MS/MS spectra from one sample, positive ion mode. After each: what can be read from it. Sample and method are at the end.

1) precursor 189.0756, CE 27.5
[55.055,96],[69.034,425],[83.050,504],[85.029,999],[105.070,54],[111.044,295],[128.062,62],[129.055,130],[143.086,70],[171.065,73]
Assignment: Composition C8H13O5+; not identified further. Confidence 1.00.
Fragment ions: 55.055 C4H7+; 69.034 C4H5O+; 83.050 C5H7O+; 85.029 C4H5O2+; 111.044 C6H7O2+ (C2H6O3 lost); 129.055 C6H9O3+ (C2H4O2 lost); 171.065 C8H11O4+ (H2O lost)

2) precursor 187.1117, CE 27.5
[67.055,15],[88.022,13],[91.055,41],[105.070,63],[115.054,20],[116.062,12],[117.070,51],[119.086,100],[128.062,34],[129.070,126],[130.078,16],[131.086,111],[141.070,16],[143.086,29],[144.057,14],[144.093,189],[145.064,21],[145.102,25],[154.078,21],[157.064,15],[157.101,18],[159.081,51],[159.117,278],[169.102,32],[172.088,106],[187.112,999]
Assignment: Composition C13H15O+; not identified further. Confidence 0.99.
Fragment ions: 67.055 C5H7+; 91.055 C7H7+ (C6H8O lost); 105.070 C8H9+ (C5H6O lost); 115.054 C9H7+ (C4H8O lost); 117.070 C9H9+ (C4H6O lost); 119.086 C9H11+ (C4H4O lost); 128.062 C10H8+•; 129.070 C10H9+ (C3H6O lost); 131.086 C10H11+ (C3H4O lost); 141.070 C11H9+ (C2H6O lost); 143.086 C11H11+ (C2H4O lost); 144.093 C11H12+•; 145.064 C10H9O+ (C3H6 lost); 145.102 C11H13+ (C2H2O lost); 157.064 C11H9O+ (C2H6 lost); 157.101 C12H13+ (CH2O lost); 159.081 C11H11O+ (C2H4 lost); 159.117 C12H15+ (CO lost); 169.102 C13H13+ (H2O lost); 172.088 C12H12O+•; 187.112 precursor

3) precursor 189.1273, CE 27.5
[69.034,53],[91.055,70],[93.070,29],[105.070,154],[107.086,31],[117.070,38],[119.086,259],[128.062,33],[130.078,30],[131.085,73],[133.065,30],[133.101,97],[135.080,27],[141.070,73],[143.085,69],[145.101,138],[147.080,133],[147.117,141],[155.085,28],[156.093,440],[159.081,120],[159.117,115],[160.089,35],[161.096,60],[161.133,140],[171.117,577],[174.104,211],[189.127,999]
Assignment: Composition C13H17O+; not identified further. Confidence 1.00.
Fragment ions: 69.034 C4H5O+; 91.055 C7H7+ (C6H10O lost); 93.070 C7H9+ (C6H8O lost); 105.070 C8H9+ (C5H8O lost); 107.086 C8H11+ (C5H6O lost); 117.070 C9H9+ (C4H8O lost); 119.086 C9H11+ (C4H6O lost); 131.085 C10H11+ (C3H6O lost); 133.065 C9H9O+ (C4H8 lost); 133.101 C10H13+ (C3H4O lost); 135.080 C9H11O+ (C4H6 lost); 141.070 C11H9+ (C2H8O lost); 143.085 C11H11+ (C2H6O lost); 145.101 C11H13+ (C2H4O lost); 147.080 C10H11O+ (C3H6 lost); 147.117 C11H15+ (C2H2O lost); 155.085 C12H11+ (CH6O lost); 156.093 C12H12+•; 159.081 C11H11O+ (C2H6 lost); 159.117 C12H15+ (CH2O lost); 161.096 C11H13O+ (C2H4 lost); 161.133 C12H17+ (CO lost); 171.117 C13H15+ (H2O lost); 174.104 C12H14O+•; 189.127 precursor

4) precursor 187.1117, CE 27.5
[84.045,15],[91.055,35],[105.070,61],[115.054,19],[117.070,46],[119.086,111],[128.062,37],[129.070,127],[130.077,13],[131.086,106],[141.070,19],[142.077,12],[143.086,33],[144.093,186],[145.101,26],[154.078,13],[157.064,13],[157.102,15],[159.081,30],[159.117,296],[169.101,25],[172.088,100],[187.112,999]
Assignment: Composition C13H15O+; not identified further. Confidence 0.99.
Fragment ions: 91.055 C7H7+ (C6H8O lost); 105.070 C8H9+ (C5H6O lost); 115.054 C9H7+ (C4H8O lost); 117.070 C9H9+ (C4H6O lost); 119.086 C9H11+ (C4H4O lost); 128.062 C10H8+•; 129.070 C10H9+ (C3H6O lost); 131.086 C10H11+ (C3H4O lost); 141.070 C11H9+ (C2H6O lost); 143.086 C11H11+ (C2H4O lost); 144.093 C11H12+•; 145.101 C11H13+ (C2H2O lost); 157.064 C11H9O+ (C2H6 lost); 157.102 C12H13+ (CH2O lost); 159.081 C11H11O+ (C2H4 lost); 159.117 C12H15+ (CO lost); 169.101 C13H13+ (H2O lost); 172.088 C12H12O+•; 187.112 precursor

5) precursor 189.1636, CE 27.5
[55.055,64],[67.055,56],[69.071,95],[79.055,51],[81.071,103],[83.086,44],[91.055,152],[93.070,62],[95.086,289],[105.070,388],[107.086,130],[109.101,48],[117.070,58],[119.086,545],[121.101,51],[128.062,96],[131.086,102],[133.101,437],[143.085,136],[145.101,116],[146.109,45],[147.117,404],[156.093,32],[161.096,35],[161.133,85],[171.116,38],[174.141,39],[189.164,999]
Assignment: Composition C14H21+; not identified further. Confidence 1.00.
Fragment ions: 55.055 C4H7+; 67.055 C5H7+; 69.071 C5H9+; 79.055 C6H7+; 81.071 C6H9+; 83.086 C6H11+; 91.055 C7H7+ (C7H14 lost); 93.070 C7H9+ (C7H12 lost); 95.086 C7H11+ (C7H10 lost); 105.070 C8H9+ (C6H12 lost); 107.086 C8H11+ (C6H10 lost); 109.101 C8H13+ (C6H8 lost); 117.070 C9H9+ (C5H12 lost); 119.086 C9H11+ (C5H10 lost); 121.101 C9H13+ (C5H8 lost); 131.086 C10H11+ (C4H10 lost); 133.101 C10H13+ (C4H8 lost); 145.101 C11H13+ (C3H8 lost); 147.117 C11H15+ (C3H6 lost); 161.133 C12H17+ (C2H4 lost); 189.164 precursor

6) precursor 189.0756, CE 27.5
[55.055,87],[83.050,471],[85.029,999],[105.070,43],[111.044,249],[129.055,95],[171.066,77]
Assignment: Composition C8H13O5+; not identified further. Confidence 1.00.
Fragment ions: 55.055 C4H7+; 83.050 C5H7O+; 85.029 C4H5O2+; 111.044 C6H7O2+ (C2H6O3 lost); 129.055 C6H9O3+ (C2H4O2 lost); 171.066 C8H11O4+ (H2O lost)

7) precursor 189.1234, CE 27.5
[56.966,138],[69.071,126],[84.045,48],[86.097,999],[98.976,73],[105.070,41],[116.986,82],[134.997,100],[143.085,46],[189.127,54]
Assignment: Ion C8H17N2O3+, likely [M+H]+ of C8H16N2O3; structure open. Class: Carboxylic acids and derivatives. Confidence 0.97.
Fragment ions: 69.071 C5H9+; 84.045 C4H6NO+; 86.097 C5H12N+

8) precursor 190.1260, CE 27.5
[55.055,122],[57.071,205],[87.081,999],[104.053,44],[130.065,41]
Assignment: Composition C9H20NOS+; not identified further. Confidence 0.97.
Fragment ions: 55.055 C4H7+; 57.071 C4H9+; 87.081 C5H11O+; 104.053 C4H10NS+ (C5H10O lost)

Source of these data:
Study organism: Morella rubra
Instrument: Q Exactive
Data set: Reference metabolome of Morella rubra, several tissues, redundant spectra removed
